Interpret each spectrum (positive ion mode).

{"spectrum_id": 1, "precursor_mz": 489.3577, "charge_state": "1+", "msms": {"67.055": [54, "C5H7+"],"69.071": [64, "C5H9+"],"81.071": [59, "C6H9+"],"91.055": [32, "C7H7+"],"93.070": [42, "C7H9+"],"95.086": [100, "C7H11+"],"105.070": [45, "C8H9+"],"107.086": [55, "C8H11+"],"109.102": [86, "C8H13+"],"119.086": [44, "C9H11+"],"121.101": [54, "C9H13+"],"123.117": [28, "C9H15+"],"133.101": [51, "C10H13+"],"135.117": [48, "C10H15+"],"145.101": [30, "C11H13+"],"147.117": [43, "C11H15+"],"159.117": [38, "C12H15+"],"175.148": [24, "C13H19+"],"221.155": [28, "C14H21O2+"],"267.175": [25, "C19H23O+"],"453.336": 44,"471.347": [30, "C30H47O4+ (loss of H2O)"]}}
Composition C30H49O5+; not identified further. (p = 0.99). CE 27.5.

{"spectrum_id": 2, "precursor_mz": 489.3579, "charge_state": "1+", "msms": {"69.071": [23, "C5H9+"],"81.071": [34, "C6H9+"],"93.070": [27, "C7H9+"],"95.086": [52, "C7H11+"],"105.070": [24, "C8H9+"],"107.086": [45, "C8H11+"],"109.102": [35, "C8H13+"],"119.086": [37, "C9H11+"],"121.101": [52, "C9H13+"],"123.117": [37, "C9H15+"],"133.101": [29, "C10H13+"],"135.117": [29, "C10H15+"],"145.101": [23, "C11H13+"],"149.133": [19, "C11H17+"],"159.117": [19, "C12H15+"],"191.143": [29, "C13H19O+"],"207.175": [26, "C14H23O+"],"219.175": [18, "C15H23O+"],"407.331": [21, "C29H43O+ (loss of CH6O4)"],"425.342": [100, "C29H45O2+ (loss of CH2O2 + H2O)"],"443.353": [24, "C29H47O3+ (loss of CH2O2)"],"471.355": 26}}
Composition C30H49O5+; not identified further. (p = 1.00). CE 27.5.

{"spectrum_id": 3, "precursor_mz": 490.1922, "charge_state": "1+", "msms": {"59.050": [36, "C3H7O+"],"69.034": [18, "C4H5O+"],"70.066": 9,"81.034": [12, "C5H5O+"],"85.029": [33, "C4H5O2+"],"86.097": 8,"87.045": [37, "C4H7O2+"],"91.055": [14, "C7H7+"],"97.029": [40, "C5H5O2+"],"99.045": [6, "C5H7O2+"],"105.055": [22, "C4H9O3+"],"109.029": [11, "C6H5O2+"],"119.050": [21, "C8H7O+"],"127.039": [27, "C6H7O3+"],"145.050": [19, "C6H9O4+"],"147.044": [18, "C9H7O2+"],"175.039": [41, "C10H7O3+"],"192.042": 7,"207.065": [100, "C11H11O4+"],"225.076": [38, "C11H13O5+"],"231.087": [10, "C10H15O6+"],"249.098": [9, "C10H17O7+"]}}
Composition C21H32NO12+; not identified further. (p = 1.00). CE 27.5.

{"spectrum_id": 4, "precursor_mz": 490.2285, "charge_state": "1+", "msms": {"69.034": [6, "C4H5O+"],"81.071": [7, "C6H9+"],"85.029": [14, "C4H5O2+"],"91.055": [12, "C7H7+"],"93.070": [7, "C7H9+"],"105.070": [20, "C8H9+"],"107.086": [13, "C8H11+"],"109.065": [11, "C7H9O+"],"119.086": [20, "C9H11+"],"133.065": [8, "C9H9O+"],"136.076": 10,"137.060": [7, "C8H9O2+"],"145.102": [20, "C11H13+"],"147.117": [36, "C11H15+"],"149.096": [12, "C10H13O+"],"164.071": [7, "C9H10NO2+"],"167.107": [6, "C10H15O2+"],"189.128": [100, "C13H17O+"],"190.131": 6,"207.138": [23, "C13H19O2+"],"225.149": [7, "C13H21O3+"],"287.055": 13}}
Likely formula C22H32O11 ([M+NH4]+, ion C22H36NO11+). (p = 0.95). CE 27.5.

{"spectrum_id": 5, "precursor_mz": 490.2286, "charge_state": "1+", "msms": {"69.034": [7, "C4H5O+"],"70.066": 17,"81.071": [6, "C6H9+"],"85.029": [30, "C4H5O2+"],"86.097": 12,"91.055": [9, "C7H7+"],"105.070": [17, "C8H9+"],"119.086": [20, "C9H11+"],"121.101": [8, "C9H13+"],"123.117": [17, "C9H15+"],"127.039": [10, "C6H7O3+"],"133.065": [9, "C9H9O+"],"137.060": [9, "C8H9O2+"],"145.101": [17, "C11H13+"],"147.117": [29, "C11H15+"],"149.096": [6, "C10H13O+"],"161.060": [11, "C10H9O2+"],"171.116": [13, "C13H15+"],"189.128": [100, "C13H17O+"],"207.065": [10, "C11H11O4+"],"207.138": [40, "C13H19O2+"],"472.326": 7}}
Likely formula C22H32O11 ([M+NH4]+, ion C22H36NO11+). (p = 0.96). CE 27.5.

{"spectrum_id": 6, "precursor_mz": 490.3520, "charge_state": "1+", "msms": {"67.055": [34, "C5H7+"],"69.071": [23, "C5H9+"],"81.071": [52, "C6H9+"],"93.071": [33, "C7H9+"],"95.086": [67, "C7H11+"],"105.070": [39, "C8H9+"],"107.086": [49, "C8H11+"],"109.102": [32, "C8H13+"],"119.086": [71, "C9H11+"],"121.102": [44, "C9H13+"],"123.117": [24, "C9H15+"],"133.101": [41, "C10H13+"],"135.117": [30, "C10H15+"],"145.101": [35, "C11H13+"],"147.117": [33, "C11H15+"],"159.117": [25, "C12H15+"],"163.112": [38, "C11H15O+"],"189.164": [100, "C14H21+"],"337.273": [25, "C21H37O3+"],"395.295": [36, "C27H39O2+ (loss of C2H9NO3)"],"455.315": 90,"473.325": 52}}
Likely formula C29H44O5 ([M+NH4]+, ion C29H48NO5+). (p = 0.96). CE 27.5.

{"spectrum_id": 7, "precursor_mz": 490.3892, "charge_state": "1+", "msms": {"67.055": [69, "C5H7+"],"69.071": [34, "C5H9+"],"79.055": [22, "C6H7+"],"81.071": [75, "C6H9+"],"91.055": [26, "C7H7+"],"93.071": [46, "C7H9+"],"95.086": [100, "C7H11+"],"105.071": [38, "C8H9+"],"107.086": [43, "C8H11+"],"109.102": [87, "C8H13+"],"111.081": [43, "C7H11O+"],"119.086": [44, "C9H11+"],"121.102": [32, "C9H13+"],"123.081": [35, "C8H11O+"],"123.117": [25, "C9H15+"],"127.112": [27, "C8H15O+"],"133.101": [24, "C10H13+"],"135.117": [27, "C10H15+"],"145.102": [27, "C11H13+"],"161.132": [24, "C12H17+"],"437.342": [37, "C30H45O2+ (loss of 2 H2O + NH3)"],"455.354": [33, "C30H47O3+ (loss of H2O + NH3)"]}}
Likely formula C30H48O4 ([M+NH4]+, ion C30H52NO4+). (p = 0.98). CE 27.5.

{"spectrum_id": 8, "precursor_mz": 490.3892, "charge_state": "1+", "msms": {"55.055": [26, "C4H7+"],"67.055": [51, "C5H7+"],"69.071": [38, "C5H9+"],"81.071": [70, "C6H9+"],"93.070": [47, "C7H9+"],"95.086": [100, "C7H11+"],"98.985": 32,"105.070": [48, "C8H9+"],"107.086": [77, "C8H11+"],"109.102": [60, "C8H13+"],"119.086": [56, "C9H11+"],"121.101": [67, "C9H13+"],"123.117": [31, "C9H15+"],"133.101": [47, "C10H13+"],"135.117": [40, "C10H15+"],"145.101": [26, "C11H13+"],"147.117": [30, "C11H15+"],"155.010": 38,"159.117": [33, "C12H15+"],"189.164": [35, "C14H21+"],"337.274": [31, "C21H37O3+"],"455.362": 43}}
Likely formula C30H48O4 ([M+NH4]+, ion C30H52NO4+). Class: Prenol lipids. (p = 0.96). CE 27.5.

{"spectrum_id": 9, "precursor_mz": 491.1182, "charge_state": "1+", "msms": {"135.044": 2,"153.018": [6, "C7H5O4+"],"287.055": [100, "C15H11O6+"],"288.058": 5}}
Likely formula C23H22O12 ([M+H]+, ion C23H23O12+). Class: Flavonoids. (p = 0.99). CE 27.5.
Ranked candidates for C23H22O12 [M+H]+: CC(=O)OCC1OC(Oc2cc(O)c3c(=O)cc(-c4ccc(O)c(O)c4)oc3c2)C(O)C(O)C1O, p=0.12 | other, p=0.88

{"spectrum_id": 10, "precursor_mz": 491.1185, "charge_state": "1+", "msms": {"69.034": 2,"81.034": 2,"85.029": 2,"97.029": 1,"109.029": [2, "C6H5O2+"],"123.081": 2,"127.039": [2, "C6H7O3+"],"135.044": 2,"153.018": 7,"187.060": [2, "C8H11O5+"],"287.055": [100, "C15H11O6+"],"288.058": 6,"491.119": [14, "C23H23O12+ precursor"]}}
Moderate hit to kaempferol-O-acetylhexoside, CC(=O)OCC1OC(Oc2c(-c3ccc(O)cc3)oc3cc(O)cc(O)c3c2=O)C(O)C(O)C1O; C23H22O12 as [M+H]+. The formula is firmer than the structure. CE 27.5.

{"spectrum_id": 11, "precursor_mz": 491.1186, "charge_state": "1+", "msms": {"135.044": 2,"153.018": [6, "C7H5O4+"],"287.055": [100, "C15H11O6+"],"288.058": 5}}
Likely formula C23H22O12 ([M+H]+, ion C23H23O12+). (p = 0.99). CE 27.5.
Ranked candidates for C23H22O12 [M+H]+: CC(=O)OCC1OC(Oc2cc(O)c3c(=O)cc(-c4ccc(O)c(O)c4)oc3c2)C(O)C(O)C1O, p=0.12 | other, p=0.88

{"spectrum_id": 12, "precursor_mz": 491.3369, "charge_state": "1+", "msms": {"67.055": [18, "C5H7+"],"69.071": [21, "C5H9+"],"79.055": [14, "C6H7+"],"81.071": [39, "C6H9+"],"93.070": [19, "C7H9+"],"95.086": [44, "C7H11+"],"105.070": [19, "C8H9+"],"107.086": [34, "C8H11+"],"109.102": [27, "C8H13+"],"119.086": [26, "C9H11+"],"121.101": [46, "C9H13+"],"123.117": [16, "C9H15+"],"133.101": [24, "C10H13+"],"135.080": [19, "C9H11O+"],"135.117": [16, "C10H15+"],"147.117": [14, "C11H15+"],"159.117": [14, "C12H15+"],"165.091": [100, "C10H13O2+"],"409.309": 26,"427.321": [56, "C28H43O3+ (loss of CH2O2 + H2O)"],"473.328": [17, "C29H45O5+ (loss of H2O)"],"491.330": 15}}
Level 4: C29H47O6+. CE 27.5.

{"spectrum_id": 13, "precursor_mz": 491.3369, "charge_state": "1+", "msms": {"67.055": [42, "C5H7+"],"69.071": [34, "C5H9+"],"79.055": [26, "C6H7+"],"81.071": [66, "C6H9+"],"91.055": [25, "C7H7+"],"93.070": [41, "C7H9+"],"95.086": [86, "C7H11+"],"98.985": 42,"105.071": [37, "C8H9+"],"107.086": [52, "C8H11+"],"109.102": [35, "C8H13+"],"119.086": [40, "C9H11+"],"121.102": [41, "C9H13+"],"133.101": [42, "C10H13+"],"135.117": [39, "C10H15+"],"147.117": [32, "C11H15+"],"155.011": 27,"159.117": [27, "C12H15+"],"191.180": [51, "C14H23+"],"257.227": [41, "C19H29+"],"337.273": 31,"385.310": [100, "C26H41O2+"]}}
Composition C29H47O6+; not identified further. (p = 0.91). CE 27.5.

{"spectrum_id": 14, "precursor_mz": 491.3733, "charge_state": "1+", "msms": {"67.055": [16, "C5H7+"],"81.071": [29, "C6H9+"],"93.070": [26, "C7H9+"],"95.086": [46, "C7H11+"],"105.070": [21, "C8H9+"],"107.086": [46, "C8H11+"],"109.102": [25, "C8H13+"],"119.086": [39, "C9H11+"],"121.102": [58, "C9H13+"],"123.117": [35, "C9H15+"],"133.101": [25, "C10H13+"],"135.117": [28, "C10H15+"],"147.117": [16, "C11H15+"],"161.133": [19, "C12H17+"],"163.148": [21, "C12H19+"],"175.148": [17, "C13H19+"],"177.164": [30, "C13H21+"],"189.164": [27, "C14H21+"],"191.180": [51, "C14H23+"],"203.180": [21, "C15H23+"],"237.185": [18, "C15H25O2+"],"427.357": [100, "C29H47O2+ (loss of CH2O2 + H2O)"]}}
Composition C30H51O5+; not identified further. (p = 1.00). CE 27.5.

{"spectrum_id": 15, "precursor_mz": 491.3735, "charge_state": "1+", "msms": {"67.055": [16, "C5H7+"],"69.071": [15, "C5H9+"],"81.071": [35, "C6H9+"],"91.055": [16, "C7H7+"],"93.071": [22, "C7H9+"],"95.086": [53, "C7H11+"],"105.070": [34, "C8H9+"],"107.086": [35, "C8H11+"],"109.102": [36, "C8H13+"],"119.086": [44, "C9H11+"],"121.102": [37, "C9H13+"],"123.117": [20, "C9H15+"],"133.101": [39, "C10H13+"],"135.117": [29, "C10H15+"],"145.101": [18, "C11H13+"],"147.117": [25, "C11H15+"],"161.133": [14, "C12H17+"],"189.164": [33, "C14H21+"],"207.175": [24, "C14H23O+"],"287.055": 20,"427.358": [35, "C29H47O2+ (loss of CH2O2 + H2O)"],"445.369": [100, "C29H49O3+ (loss of CH2O2)"]}}
Composition C30H51O5+; not identified further. (p = 1.00). CE 27.5.

{"spectrum_id": 16, "precursor_mz": 492.1711, "charge_state": "1+", "msms": {"69.034": 2,"70.066": 1,"85.029": [5, "C4H5O2+"],"89.039": [5, "C7H5+"],"91.055": 2,"97.029": 1,"117.034": [18, "C8H5O+"],"127.039": 1,"134.036": 1,"145.028": [44, "C9H5O2+"],"145.049": 1,"146.032": 1,"149.060": [6, "C9H9O2+"],"177.055": [100, "C10H9O3+"],"178.058": 3,"209.153": 1}}
Likely formula C20H26O13 ([M+NH4]+, ion C20H30NO13+). (p = 0.94). CE 27.5.
Ranked candidates for C20H26O13 [M+NH4]+: COc1cc(C=CC(=O)OCC2OC(OCC(O)C(O)C(=O)O)C(O)C(O)C2O)ccc1O (in silico), p=0.12 | COc1cc(C=CC(=O)OCC2OC(OC(C(=O)O)C(O)CO)C(O)C(O)C2O)ccc1O (in silico), p=0.03 | other, p=0.85

{"spectrum_id": 17, "precursor_mz": 492.1715, "charge_state": "1+", "msms": {"85.029": [32, "C4H5O2+"],"135.044": [16, "C8H7O2+"],"139.039": [20, "C7H7O3+"],"143.049": [19, "C10H7O+"],"147.044": [27, "C9H7O2+"],"161.060": [47, "C10H9O2+"],"163.039": [100, "C9H7O3+"],"175.039": [12, "C10H7O3+"],"177.054": [20, "C10H9O3+"],"181.050": [13, "C9H9O4+"],"185.060": [12, "C12H9O2+"],"189.055": [51, "C11H9O3+"],"193.049": [31, "C10H9O4+"],"205.050": [18, "C11H9O4+"],"213.055": [41, "C13H9O3+"],"215.070": [12, "C13H11O3+"],"217.049": [19, "C12H9O4+"],"231.065": [51, "C13H11O4+"],"235.060": [54, "C12H11O5+"],"259.060": [73, "C14H11O5+"],"277.071": 42,"295.081": [93, "C14H15O7+"]}}
Likely formula C20H26O13 ([M+NH4]+, ion C20H30NO13+). (p = 0.99). CE 27.5.

{"spectrum_id": 18, "precursor_mz": 492.2438, "charge_state": "1+", "msms": {"69.034": [23, "C4H5O+"],"79.055": [31, "C6H7+"],"81.034": [25, "C5H5O+"],"81.071": [55, "C6H9+"],"83.050": [27, "C5H7O+"],"85.029": [59, "C4H5O2+"],"93.071": [29, "C7H9+"],"95.050": [81, "C6H7O+"],"95.086": [24, "C7H11+"],"105.070": [42, "C8H9+"],"107.086": [41, "C8H11+"],"109.065": [93, "C7H9O+"],"109.101": [40, "C8H13+"],"121.101": [36, "C9H13+"],"127.039": [36, "C6H7O3+"],"133.101": [100, "C10H13+"],"147.117": [25, "C11H15+"],"149.133": [32, "C11H17+"],"153.091": [26, "C9H13O2+"],"173.132": [65, "C13H17+"],"191.143": [89, "C13H19O+"],"209.154": [51, "C13H21O2+"]}}
Likely formula C22H34O11 ([M+NH4]+, ion C22H38NO11+). (p = 0.98). CE 27.5.

{"spectrum_id": 19, "precursor_mz": 492.2440, "charge_state": "1+", "msms": {"69.034": [25, "C4H5O+"],"81.071": [65, "C6H9+"],"85.029": [66, "C4H5O2+"],"95.050": [59, "C6H7O+"],"97.029": [27, "C5H5O2+"],"99.045": [27, "C5H7O2+"],"105.070": [33, "C8H9+"],"107.086": [38, "C8H11+"],"109.065": [100, "C7H9O+"],"109.102": [38, "C8H13+"],"119.086": [32, "C9H11+"],"121.101": [40, "C9H13+"],"123.117": [25, "C9H15+"],"127.039": [47, "C6H7O3+"],"133.101": [89, "C10H13+"],"147.117": [30, "C11H15+"],"149.132": [30, "C11H17+"],"153.091": [33, "C9H13O2+"],"173.133": [64, "C13H17+"],"191.143": [92, "C13H19O+"],"209.154": [85, "C13H21O2+"],"227.164": [33, "C13H23O3+"]}}
Likely formula C22H34O11 ([M+NH4]+, ion C22H38NO11+). (p = 0.98). CE 27.5.

{"spectrum_id": 20, "precursor_mz": 492.3686, "charge_state": "1+", "msms": {"67.055": [13, "C5H7+"],"69.071": [15, "C5H9+"],"81.071": [34, "C6H9+"],"93.070": [27, "C7H9+"],"95.086": [46, "C7H11+"],"105.070": [24, "C8H9+"],"107.086": [28, "C8H11+"],"109.102": [25, "C8H13+"],"119.086": [24, "C9H11+"],"121.101": [46, "C9H13+"],"123.117": [17, "C9H15+"],"133.101": [22, "C10H13+"],"135.117": [24, "C10H15+"],"139.112": [13, "C9H15O+"],"147.117": [29, "C11H15+"],"161.133": [18, "C12H17+"],"175.148": [16, "C13H19+"],"189.164": [17, "C14H21+"],"191.179": [28, "C14H23+"],"231.211": [20, "C17H27+"],"397.311": [31, "C27H41O2+ (loss of C2H9NO3)"],"415.321": [100, "C27H43O3+ (loss of C2H7NO2)"]}}
Likely formula C29H46O5 ([M+NH4]+, ion C29H50NO5+). (p = 0.96). CE 27.5.

{"spectrum_id": 21, "precursor_mz": 492.3686, "charge_state": "1+", "msms": {"67.055": [10, "C5H7+"],"81.071": [18, "C6H9+"],"93.071": [14, "C7H9+"],"95.086": [28, "C7H11+"],"105.070": [13, "C8H9+"],"107.086": [28, "C8H11+"],"109.102": [21, "C8H13+"],"119.086": [24, "C9H11+"],"121.102": [37, "C9H13+"],"123.117": [20, "C9H15+"],"133.101": [17, "C10H13+"],"135.117": [16, "C10H15+"],"145.102": [15, "C11H13+"],"147.117": [10, "C11H15+"],"159.117": [18, "C12H15+"],"177.164": [25, "C13H21+"],"187.149": [19, "C14H19+"],"201.164": [11, "C15H21+"],"205.159": [21, "C14H21O+"],"393.316": [16, "C28H41O+ (loss of CH9NO4)"],"411.326": [60, "C28H43O2+ (loss of CH7NO3)"],"429.337": [100, "C28H45O3+ (loss of CH5NO2)"]}}
Composition C29H50NO5+; not identified further. (p = 1.00). CE 27.5.

{"spectrum_id": 22, "precursor_mz": 493.1317, "charge_state": "1+", "msms": {"67.055": 1,"69.070": 2,"81.070": 2,"91.055": 2,"93.070": 1,"95.086": 2,"105.070": 1,"107.086": 2,"109.101": 2,"119.086": 1,"121.101": 1,"123.117": 1,"135.117": 1,"167.032": 1,"171.005": 4,"227.053": 1,"245.079": [100, "C12H14NaO4+"],"246.081": 5,"271.042": [20, "C9H12NaO8+"],"449.143": [6, "C20H26NaO10+ (loss of CO2)"],"493.132": [23, "C21H26NaO12+ precursor"]}}
Likely formula C21H26O12 ([M+Na]+, ion C21H26NaO12+). (p = 0.98). CE 27.5.
Ranked candidates for C21H26O12 [M+Na]+: CCCCOC(=O)c1ccccc1C(=O)OC1OC(COC(=O)CC(=O)O)C(O)C(O)C1O (in silico), p=0.14 | other, p=0.86

{"spectrum_id": 23, "precursor_mz": 494.1660, "charge_state": "1+", "msms": {"53.040": 1,"55.019": 2,"65.039": 2,"67.055": 1,"69.034": 3,"69.071": 1,"81.034": 4,"81.071": 1,"85.029": [7, "C4H5O2+"],"87.008": 3,"91.055": [100, "C7H7+"],"92.058": 3,"97.029": [5, "C5H5O2+"],"105.019": 2,"107.086": 1,"109.029": 3,"127.039": [7, "C6H7O3+"],"145.050": 3,"159.029": 2,"165.091": 3,"211.075": 1,"257.046": 1}}
Likely formula C23H24O11 ([M+NH4]+, ion C23H28NO11+). (p = 0.93). CE 27.5.

{"spectrum_id": 24, "precursor_mz": 494.1869, "charge_state": "1+", "msms": {"57.034": [5, "C3H5O+"],"61.029": [10, "C2H5O2+"],"69.034": [17, "C4H5O+"],"70.066": 3,"73.029": [3, "C3H5O2+"],"81.034": [7, "C5H5O+"],"85.029": [100, "C4H5O2+"],"86.097": 3,"91.040": [4, "C3H7O3+"],"91.055": 2,"97.029": [25, "C5H5O2+"],"99.045": [5, "C5H7O2+"],"109.029": [8, "C6H5O2+"],"119.050": 2,"121.029": 25,"127.039": [26, "C6H7O3+"],"145.050": [46, "C6H9O4+"],"147.044": 2,"153.055": [28, "C8H9O3+"],"163.060": [17, "C6H11O5+"],"175.039": 2,"207.066": [4, "C11H11O4+"]}}
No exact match. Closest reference: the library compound, C=CCc1ccc(OC2OC(COC3OC(CO)C(O)C(O)C3O)C(O)C(O)C2O)c(O)c1 ([M+NH4]+ 492.2076), shifted by +1.9793 (+O -CH2). So [M+NH4]+ of C20H28O13. The formula is firmer than the structure. CE 27.5.

{"spectrum_id": 25, "precursor_mz": 494.1870, "charge_state": "1+", "msms": {"55.019": 3,"57.034": [6, "C3H5O+"],"61.029": [8, "C2H5O2+"],"69.034": [16, "C4H5O+"],"70.066": 7,"72.082": 3,"73.029": 4,"74.061": 3,"81.034": [7, "C5H5O+"],"85.029": [100, "C4H5O2+"],"86.097": 4,"87.045": 3,"91.040": [5, "C3H7O3+"],"97.029": [25, "C5H5O2+"],"99.045": [5, "C5H7O2+"],"109.029": [10, "C6H5O2+"],"120.081": 4,"121.029": [29, "C7H5O2+"],"127.039": [23, "C6H7O3+"],"145.050": [41, "C6H9O4+"],"153.055": [27, "C8H9O3+"],"163.060": [14, "C6H11O5+"]}}
Composition C20H32NO13+; not identified further. (p = 1.00). CE 27.5.

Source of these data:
Study organism: Platycodon grandiflorus
Instrument: Q Exactive
Title: Reference metabolome of Platycodon grandiflorus, several tissues, redundant spectra removed
